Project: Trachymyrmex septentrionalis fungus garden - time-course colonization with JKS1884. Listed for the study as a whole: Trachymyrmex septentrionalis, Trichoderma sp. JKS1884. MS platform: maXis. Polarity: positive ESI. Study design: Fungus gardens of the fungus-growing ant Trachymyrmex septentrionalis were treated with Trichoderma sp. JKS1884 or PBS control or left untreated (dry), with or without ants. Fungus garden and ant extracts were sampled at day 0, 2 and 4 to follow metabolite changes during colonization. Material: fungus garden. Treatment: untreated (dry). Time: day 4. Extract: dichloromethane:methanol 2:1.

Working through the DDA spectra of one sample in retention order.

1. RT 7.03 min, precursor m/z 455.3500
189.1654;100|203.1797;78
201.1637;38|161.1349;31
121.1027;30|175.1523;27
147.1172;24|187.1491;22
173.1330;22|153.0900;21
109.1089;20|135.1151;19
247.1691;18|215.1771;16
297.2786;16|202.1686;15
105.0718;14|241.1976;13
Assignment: Ion formula C30H47O3+; adduct and structure open. Likely class: Prenol lipids.
Structure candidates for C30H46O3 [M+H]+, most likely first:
  0.20 3-Hydroxy-11-ursen-28,13-olide, CC1CCC23CCC4(C)C5(C)CCC6C(C)(C)C(O)CCC6(C)C5C=CC4(OC2=O)C3C1C
  0.80 not listed
Peaks:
  121.1027: C9H13+
  147.1172: C11H15+
  173.1330: C13H17+
  187.1491: C14H19+
  189.1654: C14H21+
  201.1637: C15H21+
  203.1797: C15H23+
  241.1976: C18H25+
  247.1691: C16H23O2+
  297.2786: C19H37O2+ (C11H10O lost)

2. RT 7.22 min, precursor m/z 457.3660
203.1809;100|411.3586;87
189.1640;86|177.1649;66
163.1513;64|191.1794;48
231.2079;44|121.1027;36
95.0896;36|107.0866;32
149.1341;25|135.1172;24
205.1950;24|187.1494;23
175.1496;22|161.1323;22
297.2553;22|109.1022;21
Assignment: Ion C30H49O3+, likely [M+H]+ of C30H48O3; structure open. Likely class: Prenol lipids.
Structure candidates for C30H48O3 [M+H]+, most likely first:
  0.30 Oleanolic acid, CC1(C)CCC2(C(=O)O)CCC3(C)C(=CCC4C5(C)CCC(O)C(C)(C)C5CCC43C)C2C1
  0.15 Ursolic acid, CC1CCC2(C(=O)O)CCC3(C)C(=CCC4C5(C)CCC(O)C(C)(C)C5CCC43C)C2C1C
  0.08 CC(C)=C1CCC2(C(=O)O)CCC3(C)C(CCC4C5(C)CCC(O)C(C)(C)C5CCC43C)C12
  0.04 28-oxoallobetulin, CC1(C)CCC23CCC4(C)C(CCC5C6(C)CCC(O)C(C)(C)C6CCC54C)C2C1OC3=O
  0.03 Maprounic acid, CC1(C)CCC2(C(=O)O)CC=C3C(C)(CCC4C3(C)CCC3C(C)(C)C(O)CCC43C)C2C1
  0.40 not listed
Peaks:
  107.0866: C8H11+
  109.1022: C8H13+
  121.1027: C9H13+
  135.1172: C10H15+
  149.1341: C11H17+
  161.1323: C12H17+
  175.1496: C13H19+
  177.1649: C13H21+
  187.1494: C14H19+
  189.1640: C14H21+
  191.1794: C14H23+
  203.1809: C15H23+
  205.1950: C15H25+

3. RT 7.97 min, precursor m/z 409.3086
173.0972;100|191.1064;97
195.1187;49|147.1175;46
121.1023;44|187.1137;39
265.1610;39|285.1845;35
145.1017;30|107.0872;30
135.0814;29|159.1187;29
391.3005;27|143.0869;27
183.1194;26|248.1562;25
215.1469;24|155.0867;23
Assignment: Tentative composition C28H41O2+.
Peaks:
  107.0872: C8H11+
  121.1023: C9H13+
  135.0814: C9H11O+
  143.0869: C11H11+
  145.1017: C11H13+
  147.1175: C11H15+
  155.0867: C12H11+
  159.1187: C12H15+
  173.0972: C12H13O+
  187.1137: C13H15O+
  191.1064: C12H15O2+
  195.1187: C15H15+
  248.1562: C19H20+•
  265.1610: C19H21O+ (C9H20O lost)
  285.1845: C19H25O2+ (C9H16 lost)
  391.3005: C28H39O+ (H2O lost)

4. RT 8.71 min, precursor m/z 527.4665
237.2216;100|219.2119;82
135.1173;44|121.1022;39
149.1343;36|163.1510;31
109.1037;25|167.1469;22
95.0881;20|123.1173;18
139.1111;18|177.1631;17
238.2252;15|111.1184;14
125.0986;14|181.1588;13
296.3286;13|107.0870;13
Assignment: Ion C32H63O5+, likely [M+H]+ of C32H62O5; structure open.
Structure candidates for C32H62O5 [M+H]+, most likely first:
  0.44 16-(16-hydroxyhexadecanoyloxy)hexadecanoic acid, O=C(O)CCCCCCCCCCCCCCCOC(=O)CCCCCCCCCCCCCCCO
  0.56 not listed
Peaks:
  107.0870: C8H11+
  111.1184: C8H15+
  121.1022: C9H13+
  123.1173: C9H15+
  135.1173: C10H15+
  149.1343: C11H17+
  181.1588: C12H21O+
  219.2119: C16H27+
  237.2216: C16H29O+
